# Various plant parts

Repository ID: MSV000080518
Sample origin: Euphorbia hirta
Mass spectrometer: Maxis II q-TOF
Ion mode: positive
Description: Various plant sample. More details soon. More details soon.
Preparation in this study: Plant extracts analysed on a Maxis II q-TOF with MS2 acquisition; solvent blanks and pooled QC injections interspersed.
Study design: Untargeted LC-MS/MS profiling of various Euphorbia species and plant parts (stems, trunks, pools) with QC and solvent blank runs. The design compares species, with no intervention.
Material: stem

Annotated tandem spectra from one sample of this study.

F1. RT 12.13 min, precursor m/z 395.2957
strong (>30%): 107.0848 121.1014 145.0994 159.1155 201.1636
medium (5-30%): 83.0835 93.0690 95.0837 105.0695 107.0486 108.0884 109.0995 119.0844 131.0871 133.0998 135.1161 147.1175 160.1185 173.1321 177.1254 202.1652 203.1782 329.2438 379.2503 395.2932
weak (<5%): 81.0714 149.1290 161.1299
Ion formula C27H39O2+; adduct and structure open.
Peak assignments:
- 93.0690 C7H9+
- 105.0695 C8H9+
- 107.0486 C7H7O+
- 107.0848 C8H11+
- 119.0844 C9H11+
- 133.0998 C10H13+
- 159.1155 C12H15+
- 173.1321 C13H17+
- 201.1636 C15H21+
- 203.1782 C15H23+
- 395.2932 C27H39O2+ precursor

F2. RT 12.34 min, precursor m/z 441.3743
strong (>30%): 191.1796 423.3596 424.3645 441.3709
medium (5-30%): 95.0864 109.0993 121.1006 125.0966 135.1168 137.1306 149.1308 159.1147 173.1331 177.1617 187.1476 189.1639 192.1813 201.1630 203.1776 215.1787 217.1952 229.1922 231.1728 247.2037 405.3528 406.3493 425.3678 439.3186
Ion formula C30H49O2+; adduct and structure open.
Peak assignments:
- 125.0966 C8H13O+
- 187.1476 C14H19+
- 189.1639 C14H21+
- 191.1796 C14H23+
- 201.1630 C15H21+
- 203.1776 C15H23+
- 215.1787 C16H23+
- 217.1952 C16H25+
- 231.1728 C16H23O+
- 247.2037 C17H27O+
- 423.3596 C30H47O+ loss of H2O
- 441.3709 C30H49O2+ precursor

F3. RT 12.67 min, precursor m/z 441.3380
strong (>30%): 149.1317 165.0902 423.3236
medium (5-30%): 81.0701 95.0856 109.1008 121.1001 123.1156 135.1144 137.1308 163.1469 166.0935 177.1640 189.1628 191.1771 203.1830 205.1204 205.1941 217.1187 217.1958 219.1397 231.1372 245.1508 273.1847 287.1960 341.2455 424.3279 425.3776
Ion C29H45O3+, likely [M+H]+ of C29H44O3; structure open. Likely class: Prenol lipids.
Peak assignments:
- 81.0701 C6H9+
- 95.0856 C7H11+
- 109.1008 C8H13+
- 163.1469 C12H19+
- 165.0902 C10H13O2+
- 177.1640 C13H21+
- 189.1628 C14H21+
- 205.1204 C13H17O2+
- 205.1941 C15H25+
- 231.1372 C15H19O2+
- 273.1847 C18H25O2+
- 341.2455 C23H33O2+
- 423.3236 C29H43O2+ loss of H2O
Possible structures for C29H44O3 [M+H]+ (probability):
- Vatiquinone, CC(C)=CCCC(C)=CCCC(C)=CCCC(C)(O)CCC1=C(C)C(=O)C(C)=C(C)C1=O, p=0.25
- 13'-hydroxy-alpha-tocotrienol, CC(=CCCC(C)=CCCC(C)=CCCC1(C)CCc2c(C)c(O)c(C)c(C)c2O1)CO, p=0.06
- none of these, p=0.69

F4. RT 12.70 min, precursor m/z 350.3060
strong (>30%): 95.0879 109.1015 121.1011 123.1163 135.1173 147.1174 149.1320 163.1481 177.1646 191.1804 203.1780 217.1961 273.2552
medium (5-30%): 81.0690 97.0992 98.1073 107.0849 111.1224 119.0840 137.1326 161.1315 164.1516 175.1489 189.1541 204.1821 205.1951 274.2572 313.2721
Ion C22H40NO2+, likely [M+NH4]+ of C22H36O2; structure open. Likely class: Prenol lipids.
Peak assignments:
- 81.0690 C6H9+
- 107.0849 C8H11+
- 109.1015 C8H13+
- 137.1326 C10H17+
- 161.1315 C12H17+
- 163.1481 C12H19+
- 203.1780 C15H23+
- 205.1951 C15H25+
- 273.2552 C20H33+ loss of C2H7NO2

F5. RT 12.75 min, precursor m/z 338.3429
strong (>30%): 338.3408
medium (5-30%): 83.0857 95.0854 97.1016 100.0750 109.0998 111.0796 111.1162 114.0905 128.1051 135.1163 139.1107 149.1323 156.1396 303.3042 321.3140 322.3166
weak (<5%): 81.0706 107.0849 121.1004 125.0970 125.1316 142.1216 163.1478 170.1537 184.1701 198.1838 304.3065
Ion C22H44NO+, likely [M+H]+ of C22H43NO; structure open. Likely class: Fatty Acyls.
Peak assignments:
- 83.0857 C6H11+
- 95.0854 C7H11+
- 97.1016 C7H13+
- 100.0750 C5H10NO+
- 107.0849 C8H11+
- 109.0998 C8H13+
- 111.0796 C7H11O+
- 111.1162 C8H15+
- 114.0905 C6H12NO+
- 125.1316 C9H17+
- 139.1107 C9H15O+
- 142.1216 C8H16NO+
- 163.1478 C12H19+
- 170.1537 C10H20NO+
- 198.1838 C12H24NO+
- 303.3042 C22H39+ loss of H2O + NH3
- 321.3140 C22H41O+ loss of NH3
- 338.3408 C22H44NO+ precursor

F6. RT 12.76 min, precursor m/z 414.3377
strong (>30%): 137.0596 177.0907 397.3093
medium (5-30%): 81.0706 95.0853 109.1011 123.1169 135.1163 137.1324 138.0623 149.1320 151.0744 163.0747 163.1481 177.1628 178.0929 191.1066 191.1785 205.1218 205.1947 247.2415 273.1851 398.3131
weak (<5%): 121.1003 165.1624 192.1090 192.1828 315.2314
Ion formula C27H44NO2+; adduct and structure open. Likely class: Prenol lipids.
Peak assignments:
- 95.0853 C7H11+
- 109.1011 C8H13+
- 137.0596 C8H9O2+
- 137.1324 C10H17+
- 151.0744 C9H11O2+
- 163.0747 C10H11O2+
- 163.1481 C12H19+
- 165.1624 C12H21+
- 177.0907 C11H13O2+
- 177.1628 C13H21+
- 191.1066 C12H15O2+
- 191.1785 C14H23+
- 205.1218 C13H17O2+
- 205.1947 C15H25+
- 247.2415 C18H31+
- 273.1851 C18H25O2+
- 315.2314 C21H31O2+ loss of C6H13N
- 397.3093 C27H41O2+ loss of NH3

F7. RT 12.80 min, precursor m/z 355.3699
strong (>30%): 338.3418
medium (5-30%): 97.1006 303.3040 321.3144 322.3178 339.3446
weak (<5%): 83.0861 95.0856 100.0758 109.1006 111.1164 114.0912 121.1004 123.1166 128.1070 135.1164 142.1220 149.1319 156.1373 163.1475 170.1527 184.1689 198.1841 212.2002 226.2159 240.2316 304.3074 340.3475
Best ion formula, uncertain: C22H47N2O+.
Peak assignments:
- 97.1006 C7H13+
- 338.3418 C22H44NO+ loss of NH3

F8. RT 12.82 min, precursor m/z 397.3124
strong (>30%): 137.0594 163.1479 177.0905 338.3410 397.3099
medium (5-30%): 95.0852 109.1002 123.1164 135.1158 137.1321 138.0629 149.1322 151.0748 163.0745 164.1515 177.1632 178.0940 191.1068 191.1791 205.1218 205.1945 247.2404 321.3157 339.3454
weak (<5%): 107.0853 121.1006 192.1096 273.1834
Ion formula C27H41O2+; adduct and structure open. Co-elutes with F6, which gives this ion as a fragment: possibly formed in the source.
Peak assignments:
- 95.0852 C7H11+
- 107.0853 C8H11+
- 109.1002 C8H13+
- 137.0594 C8H9O2+
- 137.1321 C10H17+
- 151.0748 C9H11O2+
- 163.0745 C10H11O2+
- 163.1479 C12H19+
- 177.0905 C11H13O2+
- 177.1632 C13H21+
- 191.1068 C12H15O2+
- 191.1791 C14H23+
- 205.1218 C13H17O2+
- 205.1945 C15H25+
- 247.2404 C18H31+
- 273.1834 C18H25O2+
- 397.3099 C27H41O2+ precursor

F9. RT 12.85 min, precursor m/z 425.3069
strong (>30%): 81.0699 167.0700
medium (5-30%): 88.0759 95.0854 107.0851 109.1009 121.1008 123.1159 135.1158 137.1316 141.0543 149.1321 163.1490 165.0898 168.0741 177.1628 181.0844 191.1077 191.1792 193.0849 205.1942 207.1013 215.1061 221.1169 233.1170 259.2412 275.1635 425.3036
Ion formula C28H41O3+; adduct and structure open. Likely class: Prenol lipids.
Peak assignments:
- 81.0699 C6H9+
- 95.0854 C7H11+
- 107.0851 C8H11+
- 109.1009 C8H13+
- 137.1316 C10H17+
- 141.0543 C7H9O3+
- 165.0898 C10H13O2+
- 167.0700 C9H11O3+
- 177.1628 C13H21+
- 181.0844 C10H13O3+
- 191.1792 C14H23+
- 193.0849 C11H13O3+
- 205.1942 C15H25+
- 207.1013 C12H15O3+
- 215.1061 C14H15O2+
- 221.1169 C13H17O3+
- 233.1170 C14H17O3+
- 259.2412 C19H31+
- 275.1635 C17H23O3+
- 425.3036 C28H41O3+ precursor
Possible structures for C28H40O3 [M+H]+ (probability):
- COC1=CC(=O)C(C)=C(CC=C(C)CCC=C(C)CCC=C(C)CCC=C(C)C)C1=O, p=0.26
- none of these, p=0.74

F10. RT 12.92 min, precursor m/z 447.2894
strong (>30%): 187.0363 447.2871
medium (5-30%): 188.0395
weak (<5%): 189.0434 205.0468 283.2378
Ion C28H40NaO3+, likely [M+Na]+ of C28H40O3; structure open.
Peak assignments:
- 187.0363 C9H8NaO3+
- 447.2871 C28H40NaO3+ precursor

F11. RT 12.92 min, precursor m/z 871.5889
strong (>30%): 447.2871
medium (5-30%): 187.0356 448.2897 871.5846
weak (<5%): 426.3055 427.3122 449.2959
Ion formula C56H80NaO6+; adduct and structure open. Likely class: Prenol lipids. Another ion of the same compound would help confirm this.
Peak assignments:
- 187.0356 C9H8NaO3+
- 871.5846 C56H80NaO6+ precursor

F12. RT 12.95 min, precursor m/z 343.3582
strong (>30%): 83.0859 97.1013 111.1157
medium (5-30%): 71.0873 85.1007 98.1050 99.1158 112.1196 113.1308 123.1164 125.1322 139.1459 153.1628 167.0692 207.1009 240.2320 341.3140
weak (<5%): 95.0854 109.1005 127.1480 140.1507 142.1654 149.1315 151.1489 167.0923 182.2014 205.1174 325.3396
Ion C22H47O2+, likely [M+H]+ of C22H46O2; structure open. Likely class: Fatty Acyls.
Peak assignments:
- 83.0859 C6H11+
- 85.1007 C6H13+
- 95.0854 C7H11+
- 97.1013 C7H13+
- 99.1158 C7H15+
- 109.1005 C8H13+
- 111.1157 C8H15+
- 125.1322 C9H17+
- 153.1628 C11H21+
